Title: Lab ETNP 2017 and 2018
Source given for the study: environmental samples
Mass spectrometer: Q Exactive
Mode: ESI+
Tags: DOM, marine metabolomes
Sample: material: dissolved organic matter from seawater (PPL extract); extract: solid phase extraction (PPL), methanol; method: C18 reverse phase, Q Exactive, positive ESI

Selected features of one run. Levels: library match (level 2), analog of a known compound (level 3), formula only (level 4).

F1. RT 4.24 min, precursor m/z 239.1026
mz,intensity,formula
105.0698,52,C8H9+
119.0854,56,C9H11+
133.0761,61,C8H9N2+
133.1011,49,C10H13+
147.0805,57,C10H11O+ loss of CH4N2O3
151.0753,47,C9H11O2+ loss of C2H4N2O2
161.0710,639,C9H9N2O+ loss of C2H6O3
161.0940,66,
179.0674,60,
179.0836,71,
179.1054,79,
189.0664,116,C10H9N2O2+ loss of CH6O2
193.1001,63,
207.0769,410,C10H11N2O3+ loss of CH4O
207.1140,58,
221.0930,450,
221.1173,64,
239.1030,999,C11H15N2O4+ (precursor)
Identity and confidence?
Ion C11H15N2O4+, likely [M+H]+ of C11H14N2O4; structure open.
Possible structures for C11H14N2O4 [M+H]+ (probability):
  3-[5-(3-methoxy-3-oxopropyl)pyrazin-2-yl]propanoic acid, COC(=O)CCc1cnc(CCC(=O)O)cn1 (0.17)
  not listed (0.83)

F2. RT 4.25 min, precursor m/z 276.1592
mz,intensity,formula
162.0910,33,
174.0912,48,C11H12NO+
188.1066,38,
195.1015,22,
213.1122,33,
230.1539,999,C15H20NO+ loss of CH2O2
258.1487,638,C16H20NO2+ loss of H2O
276.1594,673,C16H22NO3+ (precursor)
Best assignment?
Ion C16H22NO3+, likely [M+H]+ of C16H21NO3; structure open.

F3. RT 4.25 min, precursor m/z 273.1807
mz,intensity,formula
83.0856,259,C6H11+
96.0807,122,C6H10N+
101.0596,190,C5H9O2+
114.0549,254,C5H8NO2+
114.0912,224,C6H12NO+
128.1068,350,C7H14NO+
129.0545,178,C6H9O3+
129.0910,75,C7H13O2+
145.1334,99,C7H17N2O+
196.1331,180,C11H18NO2+ loss of C2H7NO2
206.1175,111,C12H16NO2+ loss of CH9NO2
213.1596,999,C11H21N2O2+ loss of C2H4O2
224.1280,159,C12H18NO3+ loss of CH7NO
228.1594,73,C12H22NO3+ loss of CH3NO
241.1545,844,C12H21N2O3+ loss of CH4O
242.1409,95,
256.1541,184,C13H22NO4+ loss of NH3
273.1819,86,C13H25N2O4+ (precursor)
What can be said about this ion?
Composition C13H25N2O4+; not identified further.

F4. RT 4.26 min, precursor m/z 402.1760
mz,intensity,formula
247.0961,303,
261.1119,358,C15H17O4+
275.1273,382,C16H19O4+
289.1069,506,C16H17O5+
303.1223,503,C17H19O5+ loss of CH9NO4
307.1175,320,C16H19O6+ loss of C2H9NO3
317.1022,295,C17H17O6+ loss of CH11NO3
321.0963,400,C16H17O7+ loss of C2H11NO2
321.1332,657,C17H21O6+ loss of CH7NO3
331.1172,342,C18H19O6+ loss of H9NO3
335.1122,316,C17H19O7+ loss of CH9NO2
339.1069,400,C16H19O8+ loss of C2H9NO
339.1439,344,C17H23O7+ loss of CH5NO2
349.0906,346,
349.1282,814,C18H21O7+ loss of 2 H2O + NH3
367.1008,568,
367.1388,999,C18H23O8+ loss of H2O + NH3
385.1523,403,
Best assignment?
Ion C18H28NO9+, likely [M+NH4]+ of C18H24O9; structure open.

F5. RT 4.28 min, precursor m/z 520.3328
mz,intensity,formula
87.0444,99,C4H7O2+
89.0597,999,C4H9O2+
95.0494,21,
131.0705,27,C6H11O3+
133.0859,767,C6H13O3+
151.0755,24,
159.0806,23,
177.1120,212,C8H17O4+
221.1387,20,C10H21O5+
447.3475,49,
502.1848,29,
503.3059,115,C22H47O12+ loss of NH3
Which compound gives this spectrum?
Tentative: undecaethylene glycol (C22H46O12, [M+NH4]+), O(CCO)CCOCCOCCOCCOCCOCCOCCOCCOCCOCCO, or a close isomer.

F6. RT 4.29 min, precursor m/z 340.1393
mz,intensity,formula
162.0910,199,C10H12NO+
188.1062,116,C12H14NO+
206.0812,294,C11H12NO3+
208.1192,122,
248.0916,715,C13H14NO4+ loss of C3H8O3
262.1073,179,C14H16NO4+ loss of C2H6O3
266.1021,999,C13H16NO5+ loss of C3H6O2
276.1244,143,
280.1160,142,
290.1021,140,C15H16NO5+ loss of CH6O2
305.1014,110,C16H17O6+ loss of H2O + NH3
305.1379,167,
308.1120,327,C15H18NO6+ loss of CH4O
322.1287,220,C16H20NO6+ loss of H2O
322.1663,105,
323.1125,176,C16H19O7+ loss of NH3
323.1495,146,
340.1406,395,C16H22NO7+ (precursor)
Which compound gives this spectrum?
Composition C16H22NO7+; not identified further.

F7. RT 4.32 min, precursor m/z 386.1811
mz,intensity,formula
87.0441,265,C4H7O2+
148.1124,307,
231.1012,275,
245.1173,297,C15H17O3+
259.1325,314,C16H19O3+
273.1118,299,C16H17O4+
277.1067,281,C15H17O5+
287.1271,311,C17H19O4+ loss of CH9NO4
305.1013,343,C16H17O6+ loss of C2H11NO2
305.1379,572,C17H21O5+ loss of CH7NO3
323.1123,407,C16H19O7+ loss of C2H9NO
323.1488,306,C17H23O6+ loss of CH5NO2
333.0958,318,
333.1332,674,C18H21O6+ loss of 2 H2O + NH3
351.1068,680,
351.1443,999,C18H23O7+ loss of H2O + NH3
369.1171,425,
369.1549,402,C18H25O8+ loss of NH3
Annotation?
Composition C18H28NO8+; not identified further.

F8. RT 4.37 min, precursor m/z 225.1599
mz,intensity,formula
98.0964,999,C6H12N+
100.0756,106,C5H10NO+
111.0440,58,C6H7O2+
128.0705,134,C6H10NO2+ loss of C6H11N
180.1382,260,C11H18NO+ loss of CH3NO
208.1331,410,C12H18NO2+ loss of NH3
225.1598,62,C12H21N2O2+ (precursor)
What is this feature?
Composition C12H21N2O2+; not identified further.
